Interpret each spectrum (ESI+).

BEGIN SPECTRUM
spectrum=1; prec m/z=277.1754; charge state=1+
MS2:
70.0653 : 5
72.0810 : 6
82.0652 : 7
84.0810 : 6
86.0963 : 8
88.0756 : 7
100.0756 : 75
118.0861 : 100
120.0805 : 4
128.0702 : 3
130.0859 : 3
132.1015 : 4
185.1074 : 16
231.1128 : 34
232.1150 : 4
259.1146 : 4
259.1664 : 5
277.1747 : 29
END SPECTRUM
C12H25N2O5+; most likely C12H24N2O5 as [M+H]+. No structure assigned. Likely class: Carboxylic acids and derivatives. Observed at 0.7 min.
Assigned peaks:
- 70.0653 = C4H8N+
- 72.0810 = C4H10N+
- 82.0652 = C5H8N+
- 84.0810 = C5H10N+
- 86.0963 = C5H12N+
- 88.0756 = C4H10NO+
- 100.0756 = C5H10NO+
- 118.0861 = C5H12NO2+
- 277.1747 = C12H25N2O5+ precursor

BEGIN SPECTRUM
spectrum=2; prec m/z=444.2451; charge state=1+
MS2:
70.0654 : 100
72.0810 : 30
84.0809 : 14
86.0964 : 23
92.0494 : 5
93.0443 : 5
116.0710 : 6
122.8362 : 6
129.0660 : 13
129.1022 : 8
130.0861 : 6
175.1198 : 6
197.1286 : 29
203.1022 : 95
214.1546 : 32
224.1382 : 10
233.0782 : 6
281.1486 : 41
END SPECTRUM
C19H34N5O7+; most likely C19H33N5O7 as [M+H]+. No structure assigned. Likely class: Polypeptides. Observed at 0.7 min.
Assigned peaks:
- 70.0654 = C4H8N+
- 72.0810 = C4H10N+
- 84.0809 = C5H10N+
- 86.0964 = C5H12N+
- 92.0494 = C6H6N+
- 93.0443 = C5H5N2+
- 116.0710 = C5H10NO2+
- 129.0660 = C5H9N2O2+
- 129.1022 = C6H13N2O+
- 130.0861 = C6H12NO2+
- 175.1198 = C6H15N4O2+
- 197.1286 = C10H17N2O2+
- 203.1022 = C8H15N2O4+
- 214.1546 = C10H20N3O2+

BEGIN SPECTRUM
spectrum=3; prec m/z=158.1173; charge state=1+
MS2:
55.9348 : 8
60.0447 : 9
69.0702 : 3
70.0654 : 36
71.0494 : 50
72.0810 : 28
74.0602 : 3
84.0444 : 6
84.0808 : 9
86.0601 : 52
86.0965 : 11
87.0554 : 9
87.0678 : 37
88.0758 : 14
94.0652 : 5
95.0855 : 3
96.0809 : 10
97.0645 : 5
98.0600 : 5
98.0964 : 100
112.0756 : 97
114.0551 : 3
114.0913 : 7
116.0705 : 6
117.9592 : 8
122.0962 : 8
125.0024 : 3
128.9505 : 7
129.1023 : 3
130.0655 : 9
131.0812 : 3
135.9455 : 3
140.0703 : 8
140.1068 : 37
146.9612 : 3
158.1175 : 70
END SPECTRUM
Composition C8H16NO2+; not identified further. Observed at 0.7 min.
Assigned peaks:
- 60.0447 = C2H6NO+
- 70.0654 = C4H8N+
- 71.0494 = C4H7O+
- 72.0810 = C4H10N+
- 84.0444 = C4H6NO+
- 84.0808 = C5H10N+
- 86.0601 = C4H8NO+
- 86.0965 = C5H12N+
- 88.0758 = C4H10NO+
- 94.0652 = C6H8N+
- 96.0809 = C6H10N+
- 97.0645 = C6H9O+
- 98.0600 = C5H8NO+
- 98.0964 = C6H12N+
- 112.0756 = C6H10NO+
- 114.0913 = C6H12NO+
- 116.0705 = C5H10NO2+
- 122.0962 = C8H12N+
- 140.1068 = C8H14NO+
- 158.1175 = C8H16NO2+ precursor

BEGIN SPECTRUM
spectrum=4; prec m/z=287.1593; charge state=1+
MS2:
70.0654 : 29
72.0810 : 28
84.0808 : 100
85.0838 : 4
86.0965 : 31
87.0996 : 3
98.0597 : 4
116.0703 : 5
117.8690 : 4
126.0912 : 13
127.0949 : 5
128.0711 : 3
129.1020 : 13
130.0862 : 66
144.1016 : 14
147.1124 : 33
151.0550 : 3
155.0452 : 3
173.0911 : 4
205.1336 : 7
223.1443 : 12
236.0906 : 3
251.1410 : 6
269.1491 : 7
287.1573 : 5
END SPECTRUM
C13H23N2O5+; most likely C13H22N2O5 as [M+H]+. No structure assigned. Likely class: Carboxylic acids and derivatives. Observed at 0.8 min.
Assigned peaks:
- 70.0654 = C4H8N+
- 72.0810 = C4H10N+
- 84.0808 = C5H10N+
- 86.0965 = C5H12N+
- 116.0703 = C5H10NO2+
- 126.0912 = C7H12NO+
- 129.1020 = C6H13N2O+
- 130.0862 = C6H12NO2+
- 144.1016 = C7H14NO2+
- 147.1124 = C6H15N2O2+
- 205.1336 = C12H17N2O+
- 223.1443 = C12H19N2O2+
- 269.1491 = C13H21N2O4+
- 287.1573 = C13H23N2O5+ precursor

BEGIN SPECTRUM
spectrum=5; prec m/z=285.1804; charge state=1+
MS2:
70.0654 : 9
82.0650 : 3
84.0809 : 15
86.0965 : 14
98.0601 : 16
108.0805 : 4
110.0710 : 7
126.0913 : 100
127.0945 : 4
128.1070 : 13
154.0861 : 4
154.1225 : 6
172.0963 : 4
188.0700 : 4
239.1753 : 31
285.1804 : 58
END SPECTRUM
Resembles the [M+H]+ spectrum of Pro-ile (CCC(C)C(NC(=O)C1CCCN1)C(=O)O, m/z 229.1547); the precursor differs by +C3H4O. Ion C14H25N2O4+, neutral C14H24N2O4. The link is tentative. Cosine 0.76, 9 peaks. Observed at 0.8 min.
Assigned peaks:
- 70.0654 = C4H8N+
- 84.0809 = C5H10N+
- 86.0965 = C5H12N+
- 126.0913 = C7H12NO+
- 128.1070 = C7H14NO+
- 172.0963 = C8H14NO3+
- 239.1753 = C13H23N2O2+
- 285.1804 = C14H25N2O4+ precursor

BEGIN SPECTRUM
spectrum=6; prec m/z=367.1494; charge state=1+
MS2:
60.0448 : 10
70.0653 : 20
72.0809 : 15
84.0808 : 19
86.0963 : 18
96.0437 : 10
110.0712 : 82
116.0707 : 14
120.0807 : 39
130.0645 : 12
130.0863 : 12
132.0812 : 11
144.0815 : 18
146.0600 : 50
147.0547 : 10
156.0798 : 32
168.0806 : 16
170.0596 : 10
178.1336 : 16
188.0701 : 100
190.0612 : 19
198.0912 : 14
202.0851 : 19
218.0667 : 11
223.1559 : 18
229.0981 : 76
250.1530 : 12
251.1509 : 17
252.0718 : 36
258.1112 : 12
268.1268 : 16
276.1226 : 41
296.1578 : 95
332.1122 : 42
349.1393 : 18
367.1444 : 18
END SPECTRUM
C17H23N2O7+; most likely C17H22N2O7 as [M+H]+. No structure assigned. Observed at 0.8 min.
Candidates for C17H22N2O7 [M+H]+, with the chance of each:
- 1-beta-D-Glucopyranosyl-L-tryptophan, NC(Cc1cn(C2OC(CO)C(O)C(O)C2O)c2ccccc12)C(=O)O (9%)
- Tryptophan 2-C-mannoside, NC(Cc1c(C2OC(CO)C(O)C(O)C2O)[nH]c2ccccc12)C(=O)O (6%)
- not listed (85%)
Assigned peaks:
- 60.0448 = C2H6NO+
- 70.0653 = C4H8N+
- 72.0809 = C4H10N+
- 84.0808 = C5H10N+
- 86.0963 = C5H12N+
- 96.0437 = C5H6NO+
- 116.0707 = C5H10NO2+
- 120.0807 = C8H10N+
- 130.0645 = C9H8N+
- 130.0863 = C6H12NO2+
- 132.0812 = C9H10N+
- 144.0815 = C10H10N+
- 146.0600 = C9H8NO+
- 147.0547 = C8H7N2O+
- 156.0798 = C11H10N+
- 168.0806 = C12H10N+
- 170.0596 = C11H8NO+
- 188.0701 = C11H10NO2+
- 198.0912 = C13H12NO+
- 218.0667 = C8H12NO6+
- 223.1559 = C13H21NO2+•
- 229.0981 = C13H13N2O2+
- 251.1509 = C14H21NO3+•
- 276.1226 = C15H18NO4+
- 332.1122 = C17H18NO6+
- 349.1393 = C17H21N2O6+

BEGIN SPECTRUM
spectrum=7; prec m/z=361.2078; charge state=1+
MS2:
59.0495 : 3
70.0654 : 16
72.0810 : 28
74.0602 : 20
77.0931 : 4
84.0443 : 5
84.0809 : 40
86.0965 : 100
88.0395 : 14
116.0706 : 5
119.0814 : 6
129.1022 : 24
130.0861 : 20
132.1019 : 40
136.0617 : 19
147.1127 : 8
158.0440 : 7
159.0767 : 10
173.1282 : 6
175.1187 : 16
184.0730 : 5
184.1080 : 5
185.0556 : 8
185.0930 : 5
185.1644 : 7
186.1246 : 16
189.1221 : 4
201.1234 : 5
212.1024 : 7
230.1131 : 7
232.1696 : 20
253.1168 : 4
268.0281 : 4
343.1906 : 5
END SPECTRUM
C15H29N4O6+; most likely C15H28N4O6 as [M+H]+. No structure assigned. Observed at 0.8 min.
Assigned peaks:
- 70.0654 = C4H8N+
- 72.0810 = C4H10N+
- 74.0602 = C3H8NO+
- 84.0443 = C4H6NO+
- 84.0809 = C5H10N+
- 86.0965 = C5H12N+
- 88.0395 = C3H6NO2+
- 116.0706 = C5H10NO2+
- 119.0814 = C4H11N2O2+
- 129.1022 = C6H13N2O+
- 130.0861 = C6H12NO2+
- 132.1019 = C6H14NO2+
- 147.1127 = C6H15N2O2+
- 158.0440 = C6H8NO4+
- 159.0767 = C6H11N2O3+
- 173.1282 = C8H17N2O2+
- 175.1187 = C6H15N4O2+
- 184.1080 = C8H14N3O2+
- 185.0556 = C7H9N2O4+
- 185.0930 = C8H13N2O3+
- 185.1644 = C10H21N2O+
- 186.1246 = C8H16N3O2+
- 201.1234 = C9H17N2O3+
- 212.1024 = C9H14N3O3+
- 230.1131 = C9H16N3O4+

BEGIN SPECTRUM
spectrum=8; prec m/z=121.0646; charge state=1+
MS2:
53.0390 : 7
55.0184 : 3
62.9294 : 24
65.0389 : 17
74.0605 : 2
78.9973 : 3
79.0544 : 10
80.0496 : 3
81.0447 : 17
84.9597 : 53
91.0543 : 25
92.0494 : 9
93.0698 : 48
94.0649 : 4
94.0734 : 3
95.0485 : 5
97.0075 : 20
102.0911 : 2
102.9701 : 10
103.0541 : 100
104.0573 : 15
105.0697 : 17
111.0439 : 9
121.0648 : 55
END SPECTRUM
Composition C8H9O+; not identified further. Possibly formed in the source. Observed at 0.8 min.
Assigned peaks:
- 53.0390 = C4H5+
- 65.0389 = C5H5+
- 79.0544 = C6H7+
- 91.0543 = C7H7+
- 93.0698 = C7H9+
- 95.0485 = C6H7O+
- 103.0541 = C8H7+
- 121.0648 = C8H9O+ precursor

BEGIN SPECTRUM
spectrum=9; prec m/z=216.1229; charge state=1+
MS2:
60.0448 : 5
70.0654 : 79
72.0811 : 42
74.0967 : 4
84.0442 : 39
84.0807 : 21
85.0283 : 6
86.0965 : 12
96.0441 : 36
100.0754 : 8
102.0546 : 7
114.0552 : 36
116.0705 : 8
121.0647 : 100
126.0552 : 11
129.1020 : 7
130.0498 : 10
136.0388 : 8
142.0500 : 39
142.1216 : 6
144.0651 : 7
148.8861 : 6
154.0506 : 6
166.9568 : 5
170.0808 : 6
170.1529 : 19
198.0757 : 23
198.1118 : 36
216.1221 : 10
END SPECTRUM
C10H18NO4+; most likely C10H17NO4 as [M+H]+. No structure assigned. Observed at 0.8 min.
Assigned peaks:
- 60.0448 = C2H6NO+
- 70.0654 = C4H8N+
- 72.0811 = C4H10N+
- 74.0967 = C4H12N+
- 84.0442 = C4H6NO+
- 84.0807 = C5H10N+
- 85.0283 = C4H5O2+
- 86.0965 = C5H12N+
- 96.0441 = C5H6NO+
- 100.0754 = C5H10NO+
- 102.0546 = C4H8NO2+
- 114.0552 = C5H8NO2+
- 116.0705 = C5H10NO2+
- 121.0647 = C8H9O+
- 126.0552 = C6H8NO2+
- 130.0498 = C5H8NO3+
- 136.0388 = C7H6NO2+
- 142.0500 = C6H8NO3+
- 144.0651 = C6H10NO3+
- 154.0506 = C7H8NO3+
- 170.0808 = C8H12NO3+
- 198.1118 = C10H16NO3+
- 216.1221 = C10H18NO4+ precursor

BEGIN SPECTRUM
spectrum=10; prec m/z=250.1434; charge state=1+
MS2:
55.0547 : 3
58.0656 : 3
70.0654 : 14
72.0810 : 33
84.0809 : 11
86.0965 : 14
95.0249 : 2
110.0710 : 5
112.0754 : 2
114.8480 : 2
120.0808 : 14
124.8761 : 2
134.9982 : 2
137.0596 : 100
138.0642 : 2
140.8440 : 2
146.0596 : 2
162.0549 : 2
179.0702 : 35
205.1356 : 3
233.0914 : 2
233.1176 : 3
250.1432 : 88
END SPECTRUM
Composition C14H20NO3+; not identified further. Likely class: Phenols. Observed at 0.9 min.
Assigned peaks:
- 70.0654 = C4H8N+
- 72.0810 = C4H10N+
- 84.0809 = C5H10N+
- 86.0965 = C5H12N+
- 120.0808 = C8H10N+
- 137.0596 = C8H9O2+
- 179.0702 = C10H11O3+
- 250.1432 = C14H20NO3+ precursor

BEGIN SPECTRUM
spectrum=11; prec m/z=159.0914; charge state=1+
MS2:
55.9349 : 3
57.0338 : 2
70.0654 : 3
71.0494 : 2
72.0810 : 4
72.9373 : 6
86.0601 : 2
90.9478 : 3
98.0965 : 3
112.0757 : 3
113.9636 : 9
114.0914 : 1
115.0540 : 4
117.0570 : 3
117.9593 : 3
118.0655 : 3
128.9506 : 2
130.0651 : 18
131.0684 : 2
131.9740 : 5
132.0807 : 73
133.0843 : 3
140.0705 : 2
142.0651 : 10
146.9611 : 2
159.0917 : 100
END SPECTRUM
Composition C10H11N2+; not identified further. Observed at 0.9 min.
Assigned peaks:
- 70.0654 = C4H8N+
- 115.0540 = C9H7+
- 130.0651 = C9H8N+
- 132.0807 = C9H10N+
- 142.0651 = C10H8N+
- 159.0917 = C10H11N2+ precursor

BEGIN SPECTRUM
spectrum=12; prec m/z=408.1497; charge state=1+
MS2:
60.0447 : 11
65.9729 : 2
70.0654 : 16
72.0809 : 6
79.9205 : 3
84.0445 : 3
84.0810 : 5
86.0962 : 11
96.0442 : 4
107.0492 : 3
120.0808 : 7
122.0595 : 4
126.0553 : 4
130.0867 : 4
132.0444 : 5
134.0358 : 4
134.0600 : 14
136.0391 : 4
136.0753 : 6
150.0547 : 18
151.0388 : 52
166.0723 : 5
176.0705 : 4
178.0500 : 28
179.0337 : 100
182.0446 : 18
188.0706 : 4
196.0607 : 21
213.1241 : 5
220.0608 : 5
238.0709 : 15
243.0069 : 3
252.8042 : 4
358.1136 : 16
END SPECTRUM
Composition C16H26NO11+; not identified further. Likely class: Organooxygen compounds. Observed at 0.9 min.
Assigned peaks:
- 60.0447 = C2H6NO+
- 70.0654 = C4H8N+
- 72.0809 = C4H10N+
- 84.0810 = C5H10N+
- 86.0962 = C5H12N+
- 120.0808 = C8H10N+
- 122.0595 = C7H8NO+
- 130.0867 = C6H12NO2+
- 132.0444 = C8H6NO+
- 134.0600 = C8H8NO+
- 136.0391 = C7H6NO2+
- 136.0753 = C8H10NO+
- 150.0547 = C8H8NO2+
- 151.0388 = C8H7O3+
- 178.0500 = C9H8NO3+
- 179.0337 = C9H7O4+
- 182.0446 = C8H8NO4+
- 196.0607 = C9H10NO4+
- 220.0608 = C11H10NO4+
- 358.1136 = C15H20NO9+

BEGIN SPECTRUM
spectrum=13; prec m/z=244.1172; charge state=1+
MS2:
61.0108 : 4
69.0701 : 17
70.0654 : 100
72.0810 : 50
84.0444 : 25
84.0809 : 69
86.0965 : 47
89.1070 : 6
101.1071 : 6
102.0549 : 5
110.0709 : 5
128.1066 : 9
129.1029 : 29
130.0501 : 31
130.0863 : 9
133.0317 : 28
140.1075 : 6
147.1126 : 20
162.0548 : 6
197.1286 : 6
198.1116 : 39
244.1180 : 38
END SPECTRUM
Composition C11H18NO5+; not identified further. Likely class: Carboxylic acids and derivatives. Observed at 0.9 min.
Assigned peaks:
- 69.0701 = C5H9+
- 70.0654 = C4H8N+
- 72.0810 = C4H10N+
- 84.0444 = C4H6NO+
- 84.0809 = C5H10N+
- 86.0965 = C5H12N+
- 102.0549 = C4H8NO2+
- 128.1066 = C7H14NO+
- 130.0501 = C5H8NO3+
- 130.0863 = C6H12NO2+
- 140.1075 = C8H14NO+
- 162.0548 = C9H8NO2+
- 198.1116 = C10H16NO3+
- 244.1180 = C11H18NO5+ precursor

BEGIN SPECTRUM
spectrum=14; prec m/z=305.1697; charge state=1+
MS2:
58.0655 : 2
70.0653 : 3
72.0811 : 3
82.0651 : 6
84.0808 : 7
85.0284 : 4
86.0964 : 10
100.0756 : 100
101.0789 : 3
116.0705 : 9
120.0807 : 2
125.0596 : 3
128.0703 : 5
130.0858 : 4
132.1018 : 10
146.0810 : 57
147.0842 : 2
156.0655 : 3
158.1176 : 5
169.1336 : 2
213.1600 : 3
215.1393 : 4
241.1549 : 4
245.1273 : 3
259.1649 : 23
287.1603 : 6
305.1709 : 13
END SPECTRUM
C13H25N2O6+; most likely C13H24N2O6 as [M+H]+. No structure assigned. Likely class: Carboxylic acids and derivatives. Observed at 0.9 min.
Assigned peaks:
- 82.0651 = C5H8N+
- 84.0808 = C5H10N+
- 85.0284 = C4H5O2+
- 86.0964 = C5H12N+
- 100.0756 = C5H10NO+
- 116.0705 = C5H10NO2+
- 128.0703 = C6H10NO2+
- 132.1018 = C6H14NO2+
- 146.0810 = C6H12NO3+
- 158.1176 = C8H16NO2+
- 241.1549 = C12H21N2O3+
- 259.1649 = C12H23N2O4+
- 287.1603 = C13H23N2O5+
- 305.1709 = C13H25N2O6+ precursor

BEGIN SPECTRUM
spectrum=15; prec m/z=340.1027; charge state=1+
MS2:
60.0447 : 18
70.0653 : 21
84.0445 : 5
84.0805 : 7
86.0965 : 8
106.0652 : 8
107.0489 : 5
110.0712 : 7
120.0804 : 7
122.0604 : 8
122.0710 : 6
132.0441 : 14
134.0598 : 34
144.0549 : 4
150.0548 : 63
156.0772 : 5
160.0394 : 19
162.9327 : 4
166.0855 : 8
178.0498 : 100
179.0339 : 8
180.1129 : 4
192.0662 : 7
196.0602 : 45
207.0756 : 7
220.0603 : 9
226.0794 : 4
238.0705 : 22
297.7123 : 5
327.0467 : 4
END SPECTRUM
Composition C15H18NO8+; not identified further. Observed at 0.9 min.
Assigned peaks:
- 60.0447 = C2H6NO+
- 70.0653 = C4H8N+
- 84.0445 = C4H6NO+
- 84.0805 = C5H10N+
- 86.0965 = C5H12N+
- 106.0652 = C7H8N+
- 107.0489 = C7H7O+
- 120.0804 = C8H10N+
- 122.0604 = C7H8NO+
- 132.0441 = C8H6NO+
- 134.0598 = C8H8NO+
- 150.0548 = C8H8NO2+
- 160.0394 = C9H6NO2+
- 166.0855 = C9H12NO2+
- 178.0498 = C9H8NO3+
- 179.0339 = C9H7O4+
- 192.0662 = C10H10NO3+
- 196.0602 = C9H10NO4+
- 220.0603 = C11H10NO4+
- 238.0705 = C11H12NO5+

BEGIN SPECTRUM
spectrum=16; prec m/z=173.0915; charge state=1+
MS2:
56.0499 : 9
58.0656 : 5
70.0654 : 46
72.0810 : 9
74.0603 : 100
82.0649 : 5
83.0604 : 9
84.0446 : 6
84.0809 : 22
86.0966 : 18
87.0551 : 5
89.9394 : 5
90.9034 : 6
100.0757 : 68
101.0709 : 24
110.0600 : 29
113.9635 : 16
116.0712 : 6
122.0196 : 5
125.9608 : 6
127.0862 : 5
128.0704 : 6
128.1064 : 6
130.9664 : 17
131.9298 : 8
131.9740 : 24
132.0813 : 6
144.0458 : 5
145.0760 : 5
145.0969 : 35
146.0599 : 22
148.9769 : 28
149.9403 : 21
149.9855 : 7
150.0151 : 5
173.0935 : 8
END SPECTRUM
Composition C7H13N2O3+; not identified further. Observed at 1.0 min.
Assigned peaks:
- 56.0499 = C3H6N+
- 58.0656 = C3H8N+
- 70.0654 = C4H8N+
- 72.0810 = C4H10N+
- 74.0603 = C3H8NO+
- 82.0649 = C5H8N+
- 83.0604 = C4H7N2+
- 84.0446 = C4H6NO+
- 84.0809 = C5H10N+
- 86.0966 = C5H12N+
- 87.0551 = C3H7N2O+
- 100.0757 = C5H10NO+
- 101.0709 = C4H9N2O+
- 110.0600 = C6H8NO+
- 116.0712 = C5H10NO2+
- 127.0862 = C6H11N2O+
- 128.0704 = C6H10NO2+
- 145.0969 = C6H13N2O2+
- 173.0935 = C7H13N2O3+ precursor

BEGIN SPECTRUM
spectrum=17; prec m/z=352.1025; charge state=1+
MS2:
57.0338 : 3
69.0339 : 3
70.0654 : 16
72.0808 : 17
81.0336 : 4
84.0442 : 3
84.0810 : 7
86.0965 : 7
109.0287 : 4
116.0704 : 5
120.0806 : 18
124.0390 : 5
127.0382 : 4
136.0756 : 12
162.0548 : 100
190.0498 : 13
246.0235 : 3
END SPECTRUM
Composition C16H18NO8+; not identified further. Observed at 1.0 min.
Assigned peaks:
- 70.0654 = C4H8N+
- 72.0808 = C4H10N+
- 84.0810 = C5H10N+
- 86.0965 = C5H12N+
- 116.0704 = C5H10NO2+
- 120.0806 = C8H10N+
- 124.0390 = C6H6NO2+
- 136.0756 = C8H10NO+
- 162.0548 = C9H8NO2+
- 190.0498 = C10H8NO3+

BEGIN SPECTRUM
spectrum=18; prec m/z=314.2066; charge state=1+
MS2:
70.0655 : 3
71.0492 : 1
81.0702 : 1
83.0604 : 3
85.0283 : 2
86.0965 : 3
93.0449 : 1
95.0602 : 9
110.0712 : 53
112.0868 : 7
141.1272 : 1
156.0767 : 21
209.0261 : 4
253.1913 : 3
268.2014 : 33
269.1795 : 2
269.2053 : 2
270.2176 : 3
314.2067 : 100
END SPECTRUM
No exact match. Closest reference: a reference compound, CCCCCCCCC(=O)NC(Cc1c[nH]cn1)C(=O)O ([M+H]+ 296.1969), shifted by +18.0106 (+H2O). Ion formula C15H28N3O4+. Probably water added: a hydrated form, or a less dehydrated ion of the same compound; the site is not known. The link is tentative. Observed at 1.0 min.
Assigned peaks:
- 70.0655 = C4H8N+
- 71.0492 = C4H7O+
- 81.0702 = C6H9+
- 83.0604 = C4H7N2+
- 86.0965 = C5H12N+
- 93.0449 = C5H5N2+
- 95.0602 = C5H7N2+
- 110.0712 = C5H8N3+
- 112.0868 = C5H10N3+
- 141.1272 = C9H17O+
- 156.0767 = C6H10N3O2+
- 253.1913 = C14H25N2O2+
- 268.2014 = C14H26N3O2+
- 270.2176 = C14H28N3O2+
- 314.2067 = C15H28N3O4+ precursor

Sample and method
Sample origin: Homo sapiens
Acquired on: Q Exactive
Preparation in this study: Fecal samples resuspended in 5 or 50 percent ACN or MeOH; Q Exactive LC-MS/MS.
Material: feces
Extract: 50% methanol
Dataset: Fecal characterization test dataset
MassIVE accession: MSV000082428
